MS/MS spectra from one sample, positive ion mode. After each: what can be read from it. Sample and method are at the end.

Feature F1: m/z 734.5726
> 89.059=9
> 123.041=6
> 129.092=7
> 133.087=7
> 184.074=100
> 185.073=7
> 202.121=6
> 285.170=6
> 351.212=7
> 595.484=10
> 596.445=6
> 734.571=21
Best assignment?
PC 32:0, C40H80NO8P, [M+H]+; phosphatidylcholine by its class-specific fragments. Retention time: 568 s.
Annotated peaks: 129.092: C7H13O2+ | 285.170: C15H25O5+ | 734.571: C40H81NO8P+ precursor

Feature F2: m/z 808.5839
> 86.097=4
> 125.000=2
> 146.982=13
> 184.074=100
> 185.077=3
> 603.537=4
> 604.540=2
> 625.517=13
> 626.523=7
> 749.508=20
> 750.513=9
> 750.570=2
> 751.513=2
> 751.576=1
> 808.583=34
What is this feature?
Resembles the [M+Na]+ spectrum of PC 36:1 (m/z 810.5983); the precursor differs by -H2. (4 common, 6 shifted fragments) Likely C44H84NO8P, observed as [M+Na]+. Probably two fewer hydrogens (one more ring or double bond); the site is not known. The link is tentative. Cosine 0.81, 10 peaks. Retention time: 586 s.
Annotated peaks: 146.982: C2H5NaO4P+ | 603.537: C39H71O4+ | 808.583: C44H84NNaO8P+ precursor

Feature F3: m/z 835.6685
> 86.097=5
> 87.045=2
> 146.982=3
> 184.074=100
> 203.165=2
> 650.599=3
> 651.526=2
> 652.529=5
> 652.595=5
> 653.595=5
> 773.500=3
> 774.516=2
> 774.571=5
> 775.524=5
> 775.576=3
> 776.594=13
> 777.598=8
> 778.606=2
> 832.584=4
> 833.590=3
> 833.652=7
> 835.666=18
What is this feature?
The ion is C47H93N2NaO6P+. Class: Sphingolipids. Estimated probability 0.93. Retention time: 588 s.
Annotated peaks: 86.097: C5H12N+ | 776.594: C44H84NNaO6P+ | 835.666: C47H93N2NaO6P+ precursor

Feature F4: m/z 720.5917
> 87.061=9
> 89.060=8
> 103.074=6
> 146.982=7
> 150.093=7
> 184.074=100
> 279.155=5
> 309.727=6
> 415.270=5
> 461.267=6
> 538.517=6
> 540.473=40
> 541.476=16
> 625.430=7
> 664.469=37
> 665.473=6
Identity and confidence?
Unknown. Retention time: 591 s.

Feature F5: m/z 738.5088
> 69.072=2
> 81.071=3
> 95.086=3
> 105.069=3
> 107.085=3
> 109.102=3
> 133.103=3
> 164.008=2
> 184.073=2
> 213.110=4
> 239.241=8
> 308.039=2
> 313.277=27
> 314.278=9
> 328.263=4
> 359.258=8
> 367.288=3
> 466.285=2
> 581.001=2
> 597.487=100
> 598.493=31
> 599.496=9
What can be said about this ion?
Lipid: PE 36:5 (C41H72NO8P, [M+H]+). Retention time: 596 s.
Annotated peaks: 313.277: C22H35N+•

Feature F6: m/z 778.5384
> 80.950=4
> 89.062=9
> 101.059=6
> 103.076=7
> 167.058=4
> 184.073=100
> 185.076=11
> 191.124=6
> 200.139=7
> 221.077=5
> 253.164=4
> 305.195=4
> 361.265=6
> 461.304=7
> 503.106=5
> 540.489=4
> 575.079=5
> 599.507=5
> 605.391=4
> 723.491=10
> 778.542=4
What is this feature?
Level 3: PC 36:6 | C44H76NO8P | [M+H]+. Retention time: 596 s.
Annotated peaks: 103.076: C5H11O2+ | 461.304: C24H46O6P+ | 599.507: C39H67O4+ | 778.542: C44H77NO8P+ precursor

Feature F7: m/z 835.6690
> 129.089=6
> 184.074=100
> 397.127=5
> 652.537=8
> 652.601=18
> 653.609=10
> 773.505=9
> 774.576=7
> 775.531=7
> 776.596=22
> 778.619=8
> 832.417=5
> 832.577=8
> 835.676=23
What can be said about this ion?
The ion is C47H93N2NaO6P+. Class: Sphingolipids. Estimated probability 0.95. Retention time: 621 s.
Annotated peaks: 652.601: C42H79NNaO2+ | 776.596: C44H84NNaO6P+ | 835.676: C47H93N2NaO6P+ precursor

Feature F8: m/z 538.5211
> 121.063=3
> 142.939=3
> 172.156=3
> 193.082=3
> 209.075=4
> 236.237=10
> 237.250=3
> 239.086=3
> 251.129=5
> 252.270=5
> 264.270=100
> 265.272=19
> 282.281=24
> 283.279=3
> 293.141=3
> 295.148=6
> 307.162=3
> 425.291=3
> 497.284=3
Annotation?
Level 3: Cer 18:1;O2/16:0 | C34H67NO3 | [M+H]+. Double-bond positions are not determined. Retention time: 647 s.
Annotated peaks: 252.270: C17H34N+ | 264.270: C18H34N+ | 282.281: C18H36NO+

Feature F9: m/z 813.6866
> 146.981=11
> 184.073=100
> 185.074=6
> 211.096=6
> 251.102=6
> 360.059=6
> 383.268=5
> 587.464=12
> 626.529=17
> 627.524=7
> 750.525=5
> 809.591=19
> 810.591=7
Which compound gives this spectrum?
[M+H]+ of SM 42:2;O2, C47H93N2O6P. Estimated probability 1.00. Retention time: 652 s.
Annotated peaks: 383.268: C17H40N2O5P+ | 626.529: C37H73NO4P+ | 627.524: C36H72N2O4P+

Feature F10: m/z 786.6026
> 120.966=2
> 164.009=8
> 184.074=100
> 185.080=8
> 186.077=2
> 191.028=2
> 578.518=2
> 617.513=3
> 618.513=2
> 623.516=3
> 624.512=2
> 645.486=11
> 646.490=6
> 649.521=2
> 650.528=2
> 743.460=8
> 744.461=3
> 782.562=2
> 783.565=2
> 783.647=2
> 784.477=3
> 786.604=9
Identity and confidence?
PC 36:2, C44H84NO8P, [M+H]+; phosphatidylcholine by its class-specific fragments. Retention time: 723 s.
Annotated peaks: 645.486: C36H70O7P+ | 786.604: C44H85NO8P+ precursor

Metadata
Organism or sample type: Homo sapiens
Acquired on: maXis
Clinical group: inflammatory bowel disease
Material: blood serum
Project: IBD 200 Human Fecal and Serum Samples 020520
